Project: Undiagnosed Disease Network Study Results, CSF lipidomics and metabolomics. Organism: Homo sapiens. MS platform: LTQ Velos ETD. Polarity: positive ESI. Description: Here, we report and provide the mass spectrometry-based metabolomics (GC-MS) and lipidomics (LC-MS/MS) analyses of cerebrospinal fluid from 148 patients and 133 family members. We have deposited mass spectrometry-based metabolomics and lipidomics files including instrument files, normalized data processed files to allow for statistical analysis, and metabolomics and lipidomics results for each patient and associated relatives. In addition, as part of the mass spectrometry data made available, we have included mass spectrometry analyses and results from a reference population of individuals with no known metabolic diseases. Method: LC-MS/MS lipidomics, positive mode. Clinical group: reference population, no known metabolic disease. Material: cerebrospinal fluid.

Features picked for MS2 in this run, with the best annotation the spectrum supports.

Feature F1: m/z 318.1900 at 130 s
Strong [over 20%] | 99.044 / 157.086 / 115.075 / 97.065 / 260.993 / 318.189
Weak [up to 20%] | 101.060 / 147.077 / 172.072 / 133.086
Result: Ion C15H28NO6+, likely [M+NH4]+ of C15H24O6; structure open. Confidence 0.90.
Peak formulas, by exact mass: 97.065: C6H9O+ | 99.044: C5H7O2+ | 101.060: C5H9O2+ | 115.075: C6H11O2+ | 133.086: C6H13O3+ | 157.086: C8H13O3+ | 318.189: C15H28NO6+ (precursor)

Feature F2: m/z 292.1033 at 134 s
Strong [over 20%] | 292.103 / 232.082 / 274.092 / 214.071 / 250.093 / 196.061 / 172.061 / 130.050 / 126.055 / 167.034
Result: Composition C11H18NO8+; not identified further. Confidence 1.00.
Chance of each structure: N-acetylneuraminate, CC(=O)NC1C(O)CC(O)(C(=O)O)OC1C(O)C(O)CO as [M+H-H2O]+: 0.30 | CC(=O)NC1C(O)CC2(O)OC1C(C(O)CO)OC2=O as [M+H]+: 0.12 | CC(=O)NC1C2CC(O)(OC1C(O)C(O)CO)C(=O)O2 as [M+H]+: 0.11 | 5-N-Acetyl-2-deoxy-2,3-didehydro-neuraminic acid, CC(=O)NC1C(O)C=C(C(=O)O)OC1C(O)C(O)CO as [M+H]+: 0.10 | N-acetyl-2,7-anhydro-alpha-neuraminic acid, CC(=O)NC1C(O)CC2(C(=O)O)OC(C(O)CO)C1O2 as [M+H]+: 0.06 | none of these: 0.31
Peak formulas, by exact mass: 126.055: C6H8NO2+ | 130.050: C5H8NO3+ | 167.034: C8H7O4+ | 172.061: C7H10NO4+ | 196.061: C9H10NO4+ loss of C2H8O4 | 214.071: C9H12NO5+ loss of C2H6O3 | 232.082: C9H14NO6+ loss of C2H4O2 | 250.093: C9H16NO7+ loss of C2H2O | 274.092: C11H16NO7+ loss of H2O | 292.103: C11H18NO8+ (precursor)

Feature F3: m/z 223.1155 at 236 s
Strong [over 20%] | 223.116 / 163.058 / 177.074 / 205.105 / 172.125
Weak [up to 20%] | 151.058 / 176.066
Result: Composition C13H19OS+; not identified further. Class: Thiophenols. Confidence 1.00.
Peak formulas, by exact mass: 151.058: C9H11S+ loss of C4H8O | 163.058: C10H11S+ loss of C3H8O | 172.125: C13H16+• | 177.074: C11H13S+ loss of C2H6O | 205.105: C13H17S+ loss of H2O | 223.116: C13H19OS+ (precursor)

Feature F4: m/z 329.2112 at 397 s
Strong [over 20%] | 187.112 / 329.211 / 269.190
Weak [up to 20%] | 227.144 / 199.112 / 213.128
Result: Composition C21H29O3+; not identified further. Class: Prenol lipids. Confidence 1.00.
Peak formulas, by exact mass: 187.112: C13H15O+ | 227.144: C16H19O+ | 269.190: C19H25O+ loss of C2H4O2 | 329.211: C21H29O3+ (precursor)

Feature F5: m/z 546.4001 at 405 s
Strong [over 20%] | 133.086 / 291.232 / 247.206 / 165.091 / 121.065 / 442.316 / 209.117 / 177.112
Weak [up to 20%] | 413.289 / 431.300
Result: Composition C29H56NO8+; not identified further. Confidence 1.00.
Peak formulas, by exact mass: 121.065: C8H9O+ | 165.091: C10H13O2+ | 209.117: C12H17O3+ | 247.206: C17H27O+ | 291.232: C19H31O2+ | 413.289: C23H41O6+ | 431.300: C23H43O7+ | 442.316: C24H44NO6+
